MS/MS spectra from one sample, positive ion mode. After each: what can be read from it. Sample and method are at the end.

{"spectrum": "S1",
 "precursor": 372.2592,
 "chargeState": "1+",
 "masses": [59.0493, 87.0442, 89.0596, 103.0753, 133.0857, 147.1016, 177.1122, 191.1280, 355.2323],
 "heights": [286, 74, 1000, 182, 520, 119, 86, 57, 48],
 "assignment": ["C3H7O+", "C4H7O2+", "C4H9O2+", "C5H11O2+", "C6H13O3+", "C7H15O3+", "C8H17O4+ (loss of C8H21NO4)", "C9H19O4+ (loss of C7H19NO4)", "C16H35O8+ (loss of NH3)"]}
Call: Likely formula C16H34O8 ([M+NH4]+, ion C16H38NO8+). Class: Organooxygen compounds. (p = 0.99). Elutes at 156 s.
Candidates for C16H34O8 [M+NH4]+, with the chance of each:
  COCCOCCOCCOCCOCCOCCOCCOC, p=8%
  CC(O)COC(C)COCCOCCOCCOCCOCCO (in silico), p=6%
  OCCCOCCOCCOCCOCCOCCOCCCO, p=4%
  other, p=82%

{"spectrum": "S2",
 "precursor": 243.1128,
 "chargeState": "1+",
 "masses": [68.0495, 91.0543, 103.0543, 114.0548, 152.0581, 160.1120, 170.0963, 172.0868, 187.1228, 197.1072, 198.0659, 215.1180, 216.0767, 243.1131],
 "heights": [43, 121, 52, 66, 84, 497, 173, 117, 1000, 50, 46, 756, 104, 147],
 "assignment": ["C4H6N+ (loss of C10H9NO2)", "C7H7+ (loss of C7H8N2O2)", "C8H7+ (loss of C6H8N2O2)", "C5H8NO2+ (loss of C9H7N)", "", "C11H14N+ (loss of C3HNO2)", "C12H12N+ (loss of C2H3NO2)", "", "C12H15N2+ (loss of C2O2)", "C13H13N2+ (loss of CH2O2)", "", "C13H15N2O+ (loss of CO)", "", "C14H15N2O2+ (precursor)"]}
Call: Ion formula C14H15N2O2+; adduct and structure open. (p = 1.00). Elutes at 157 s.

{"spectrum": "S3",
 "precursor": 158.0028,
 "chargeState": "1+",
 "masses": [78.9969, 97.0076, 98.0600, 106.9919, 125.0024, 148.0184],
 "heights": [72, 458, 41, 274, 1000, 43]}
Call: No confident match or formula. Elutes at 157 s.

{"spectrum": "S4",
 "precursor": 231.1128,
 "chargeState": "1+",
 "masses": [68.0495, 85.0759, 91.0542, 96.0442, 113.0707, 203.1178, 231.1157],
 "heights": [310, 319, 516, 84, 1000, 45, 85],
 "assignment": ["C4H6N+ (loss of C9H9NO2)", "C4H9N2+ (loss of C9H6O2)", "C7H7+ (loss of C6H8N2O2)", "C5H6NO+ (loss of C8H9NO)", "C5H9N2O+ (loss of C8H6O)", "C12H15N2O+ (loss of CO)", "C13H15N2O2+ (precursor)"]}
Call: Ion formula C13H15N2O2+; adduct and structure open. (p = 1.00). Elutes at 158 s.

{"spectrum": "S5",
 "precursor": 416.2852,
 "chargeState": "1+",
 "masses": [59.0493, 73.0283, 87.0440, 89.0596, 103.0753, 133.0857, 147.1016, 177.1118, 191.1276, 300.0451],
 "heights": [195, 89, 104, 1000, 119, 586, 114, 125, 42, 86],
 "assignment": ["C3H7O+", "C3H5O2+", "C4H7O2+", "C4H9O2+", "C5H11O2+", "C6H13O3+", "C7H15O3+", "C8H17O4+", "C9H19O4+", ""]}
Call: Likely formula C18H38O9 ([M+NH4]+, ion C18H42NO9+). Class: Organooxygen compounds. (p = 0.98). Elutes at 159 s.
Candidates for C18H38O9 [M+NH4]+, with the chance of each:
  CC(O)COC(C)COCCOCCOCCOCCOCCOCCO (in silico), p=13%
  COCCOCCOCCOCCOCCOCCOCCOCCCO, p=5%
  COCCOCCOCCOCCOCCOCCOCCOCCOC, p=5%
  CC(CO)OCC(C)OCCOCCOCCOCCOCCOCCO (in silico), p=3%
  other, p=74%

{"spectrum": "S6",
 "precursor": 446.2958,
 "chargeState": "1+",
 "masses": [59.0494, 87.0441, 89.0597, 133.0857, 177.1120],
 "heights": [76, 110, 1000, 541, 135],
 "assignment": ["C3H7O+", "C4H7O2+", "C4H9O2+", "C6H13O3+", "C8H17O4+"]}
Call: Likely formula C19H40O10 ([M+NH4]+, ion C19H44NO10+). Class: Organooxygen compounds. (p = 0.99). Elutes at 160 s.
Candidates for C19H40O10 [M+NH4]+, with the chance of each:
  CC(O)COCCOCCOCCOCCOCCOCCOCCOCCO, p=27%
  CC(CO)OCCOCCOCCOCCOCCOCCOCCOCCO (in silico), p=9%
  nonaethylene glycol monomethyl ether, COCCOCCOCCOCCOCCOCCOCCOCCOCCO, p=7%
  OCCCOCCOCCOCCOCCOCCOCCOCCOCCO (in silico), p=4%
  other, p=53%

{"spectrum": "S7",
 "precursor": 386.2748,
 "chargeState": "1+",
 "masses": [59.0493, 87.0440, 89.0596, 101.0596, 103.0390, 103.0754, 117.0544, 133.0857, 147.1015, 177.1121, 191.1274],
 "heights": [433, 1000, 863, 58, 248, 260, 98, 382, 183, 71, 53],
 "assignment": ["C3H7O+", "C4H7O2+", "C4H9O2+", "C5H9O2+", "C4H7O3+", "C5H11O2+", "C5H9O3+", "C6H13O3+", "C7H15O3+", "C8H17O4+", "C9H19O4+ (loss of C8H21NO4)"]}
Call: Likely formula C17H36O8 ([M+NH4]+, ion C17H40NO8+). (p = 0.93). Elutes at 161 s.
Candidates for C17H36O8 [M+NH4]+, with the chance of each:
  CC(CO)OCC(C)OCC(C)OCCOCCOCCOCCO (in silico), p=15%
  CCCOCCOCCOCCOCCOCCOCCOCCO, p=4%
  other, p=81%

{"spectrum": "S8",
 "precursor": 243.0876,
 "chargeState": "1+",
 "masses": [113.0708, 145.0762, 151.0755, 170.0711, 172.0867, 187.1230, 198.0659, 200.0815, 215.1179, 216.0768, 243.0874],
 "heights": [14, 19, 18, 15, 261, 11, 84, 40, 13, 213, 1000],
 "assignment": ["", "C9H9N2+ (loss of C3H2N2O2)", "", "C10H8N3+ (loss of C2H3NO2)", "C10H10N3+ (loss of C2HNO2)", "", "C11H8N3O+ (loss of CH3NO)", "C11H10N3O+ (loss of HNCO)", "", "C11H10N3O2+ (loss of HCN)", "C12H11N4O2+ (precursor)"]}
Call: [M+H]+, C12H10N4O2, Cc1cc2nc3[nH]c(=O)[nH]c(=O)c3nc2cc1C, lumichrome [level 2]. Elutes at 163 s.

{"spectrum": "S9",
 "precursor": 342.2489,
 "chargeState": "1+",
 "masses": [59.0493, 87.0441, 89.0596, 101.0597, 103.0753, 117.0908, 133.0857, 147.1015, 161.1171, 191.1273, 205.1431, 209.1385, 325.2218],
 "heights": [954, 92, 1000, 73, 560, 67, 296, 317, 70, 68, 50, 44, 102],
 "assignment": ["C3H7O+", "C4H7O2+", "C4H9O2+", "C5H9O2+", "C5H11O2+", "C6H13O2+", "C6H13O3+", "C7H15O3+ (loss of C8H21NO4)", "C8H17O3+ (loss of C7H19NO4)", "", "", "C9H21O5+ (loss of C6H15NO2)", "C15H33O7+ (loss of NH3)"]}
Call: Likely formula C15H32O7 ([M+NH4]+, ion C15H36NO7+). Class: Organooxygen compounds. (p = 0.99). Elutes at 163 s.
Candidates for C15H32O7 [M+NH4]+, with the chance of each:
  CCOCCOCCOCCOCCOCCOCCOC, p=11%
  COCCOCCCOCCOCCOCCOCCOC (in silico), p=8%
  OCCCOCCCOCCCOCCOCCOCCO (in silico), p=3%
  other, p=78%

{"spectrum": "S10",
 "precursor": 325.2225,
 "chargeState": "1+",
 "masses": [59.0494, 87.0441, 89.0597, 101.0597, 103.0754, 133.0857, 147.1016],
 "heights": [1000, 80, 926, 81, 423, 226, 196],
 "assignment": ["C3H7O+", "C4H7O2+", "C4H9O2+", "C5H9O2+", "C5H11O2+", "C6H13O3+ (loss of C9H20O4)", "C7H15O3+ (loss of C8H18O4)"]}
Call: Likely formula C15H32O7 ([M+H]+, ion C15H33O7+). Class: Organooxygen compounds. (p = 0.99). Elutes at 164 s.
Candidates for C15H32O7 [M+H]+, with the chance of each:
  OCCCOCCCOCCCOCCOCCOCCO (in silico), p=6%
  CCOCCOCCOCCOCCOCCOCCOC, p=5%
  COCCOCCCOCCOCCOCCOCCOC (in silico), p=3%
  other, p=86%

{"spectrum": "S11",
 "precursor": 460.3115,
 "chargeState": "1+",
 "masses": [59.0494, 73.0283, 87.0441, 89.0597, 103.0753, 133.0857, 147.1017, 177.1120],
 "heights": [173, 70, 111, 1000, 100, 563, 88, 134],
 "assignment": ["C3H7O+", "C3H5O2+", "C4H7O2+", "C4H9O2+", "C5H11O2+", "C6H13O3+", "C7H15O3+", "C8H17O4+"]}
Call: Likely formula C20H42O10 ([M+NH4]+, ion C20H46NO10+). Class: Organooxygen compounds. (p = 0.99). Elutes at 164 s.
Candidates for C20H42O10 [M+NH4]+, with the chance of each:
  CC(O)COC(C)COCCOCCOCCOCCOCCOCCOCCO (in silico), p=9%
  CC(CO)OCC(C)OCCOCCOCCOCCOCCOCCOCCO (in silico), p=6%
  other, p=85%

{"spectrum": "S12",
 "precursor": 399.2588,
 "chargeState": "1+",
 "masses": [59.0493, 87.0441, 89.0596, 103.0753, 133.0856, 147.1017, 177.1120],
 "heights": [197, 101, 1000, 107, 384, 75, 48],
 "assignment": ["C3H7O+", "C4H7O2+", "C4H9O2+", "C5H11O2+", "C6H13O3+", "C7H15O3+", "C8H17O4+"]}
Call: Likely formula C18H38O9 ([M+H]+, ion C18H39O9+). Class: Organooxygen compounds. (p = 0.99). Elutes at 164 s.

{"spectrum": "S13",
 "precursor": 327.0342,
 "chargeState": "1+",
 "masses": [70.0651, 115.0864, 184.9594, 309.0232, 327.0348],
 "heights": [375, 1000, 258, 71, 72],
 "assignment": ["C4H8N+", "C5H11N2O+", "C7H6BrO+ (loss of C6H10N2O2)", "C13H14BrN2O2+ (loss of H2O)", "C13H16BrN2O3+ (precursor)"]}
Call: Likely formula C13H15BrN2O3 ([M+H]+, ion C13H16BrN2O3+). (p = 0.95). Elutes at 166 s.
Candidates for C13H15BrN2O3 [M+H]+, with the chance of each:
  O=C(Cc1ccc(Br)c(O)c1)NC1CCCNC1=O (in silico), p=18%
  O=C(Cc1ccc(O)c(Br)c1)NC1CCCNC1=O (in silico), p=3%
  other, p=79%

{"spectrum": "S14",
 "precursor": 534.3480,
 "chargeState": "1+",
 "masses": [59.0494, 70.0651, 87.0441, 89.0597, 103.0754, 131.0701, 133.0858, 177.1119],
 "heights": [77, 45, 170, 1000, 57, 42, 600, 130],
 "assignment": ["C3H7O+", "", "C4H7O2+", "C4H9O2+", "C5H11O2+", "C6H11O3+", "C6H13O3+", "C8H17O4+"]}
Call: Likely formula C23H48O12 ([M+NH4]+, ion C23H52NO12+). Class: Organooxygen compounds. (p = 0.98). Elutes at 166 s.
Candidates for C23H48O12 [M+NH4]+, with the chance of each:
  CC(O)COCCOCCOCCOCCOCCOCCOCCOCCOCCOCCO, p=30%
  COCCOCCOCCOCCOCCOCCOCCOCCOCCOCCOCCO, p=28%
  OCCCOCCOCCOCCOCCOCCOCCOCCOCCOCCOCCO, p=12%
  CC(CO)OCCOCCOCCOCCOCCOCCOCCOCCOCCOCCO (in silico), p=3%
  other, p=27%

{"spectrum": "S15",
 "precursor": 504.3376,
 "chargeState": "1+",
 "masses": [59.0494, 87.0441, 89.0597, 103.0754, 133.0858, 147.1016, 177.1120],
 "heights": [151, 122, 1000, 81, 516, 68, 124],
 "assignment": ["C3H7O+", "C4H7O2+", "C4H9O2+", "C5H11O2+", "C6H13O3+", "C7H15O3+", "C8H17O4+"]}
Call: Likely formula C22H46O11 ([M+NH4]+, ion C22H50NO11+). Class: Organooxygen compounds. (p = 0.99). Elutes at 166 s.
Candidates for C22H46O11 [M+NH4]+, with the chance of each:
  CC(O)COC(C)COCCOCCOCCOCCOCCOCCOCCOCCO (in silico), p=8%
  COCCOCCOCCOCCOCCOCCOCCOCCOCCOCCOC, p=8%
  COCCOCCOCCOCCOCCOCCOCCOCCOCCOCCCO, p=3%
  other, p=81%

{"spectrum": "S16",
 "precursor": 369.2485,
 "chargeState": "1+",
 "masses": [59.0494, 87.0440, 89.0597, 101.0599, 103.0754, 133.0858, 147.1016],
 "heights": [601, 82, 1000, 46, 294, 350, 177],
 "assignment": ["C3H7O+", "C4H7O2+", "C4H9O2+", "C5H9O2+", "C5H11O2+", "C6H13O3+", "C7H15O3+"]}
Call: Likely formula C17H36O8 ([M+H]+, ion C17H37O8+). Class: Organooxygen compounds. (p = 0.98). Elutes at 166 s.

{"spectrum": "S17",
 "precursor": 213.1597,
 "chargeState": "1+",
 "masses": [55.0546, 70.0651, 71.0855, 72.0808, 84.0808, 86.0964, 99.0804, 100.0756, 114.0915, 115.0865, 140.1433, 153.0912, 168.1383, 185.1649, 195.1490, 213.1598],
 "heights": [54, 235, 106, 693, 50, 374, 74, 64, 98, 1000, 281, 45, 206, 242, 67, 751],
 "assignment": ["C4H7+ (loss of C7H14N2O2)", "C4H8N+ (loss of C7H13NO2)", "C5H11+ (loss of C6H10N2O2)", "C4H10N+ (loss of C7H11NO2)", "C5H10N+ (loss of C6H11NO2)", "C5H12N+ (loss of C6H9NO2)", "C6H11O+ (loss of C5H10N2O)", "C5H10NO+ (loss of C6H11NO)", "C6H12NO+ (loss of C5H9NO)", "C5H11N2O+ (loss of C6H10O)", "C9H18N+ (loss of C2H3NO2)", "C9H13O2+ (loss of C2H8N2)", "C10H18NO+ (loss of CH3NO)", "C10H21N2O+ (loss of CO)", "C11H19N2O+ (loss of H2O)", "C11H21N2O2+ (precursor)"]}
Call: Ion formula C11H21N2O2+; adduct and structure open. Class: Carboxylic acids and derivatives. (p = 1.00). Elutes at 167 s.

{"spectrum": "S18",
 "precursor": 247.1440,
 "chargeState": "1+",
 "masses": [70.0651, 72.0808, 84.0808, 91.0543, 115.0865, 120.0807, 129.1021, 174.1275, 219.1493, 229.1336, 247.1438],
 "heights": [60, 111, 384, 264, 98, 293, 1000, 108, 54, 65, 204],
 "assignment": ["C4H8N+ (loss of C10H11NO2)", "C4H10N+ (loss of C10H9NO2)", "C5H10N+ (loss of C9H9NO2)", "C7H7+ (loss of C7H12N2O2)", "C5H11N2O+ (loss of C9H8O)", "C8H10N+ (loss of C6H9NO2)", "C6H13N2O+ (loss of C8H6O)", "C12H16N+ (loss of C2H3NO2)", "C13H19N2O+ (loss of CO)", "C14H17N2O+ (loss of H2O)", "C14H19N2O2+ (precursor)"]}
Call: Ion formula C14H19N2O2+; adduct and structure open. Class: Carboxylic acids and derivatives. (p = 1.00). Elutes at 167 s.

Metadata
Source given for the study: community of bacterial strains
Acquired on: Q Exactive Plus
Method: Q Exactive Plus, C18, positive mode
Extract: ethyl acetate
Material: bacterial culture ethyl acetate extract
Setting: sponge outer cup
Medium: marine broth
Title: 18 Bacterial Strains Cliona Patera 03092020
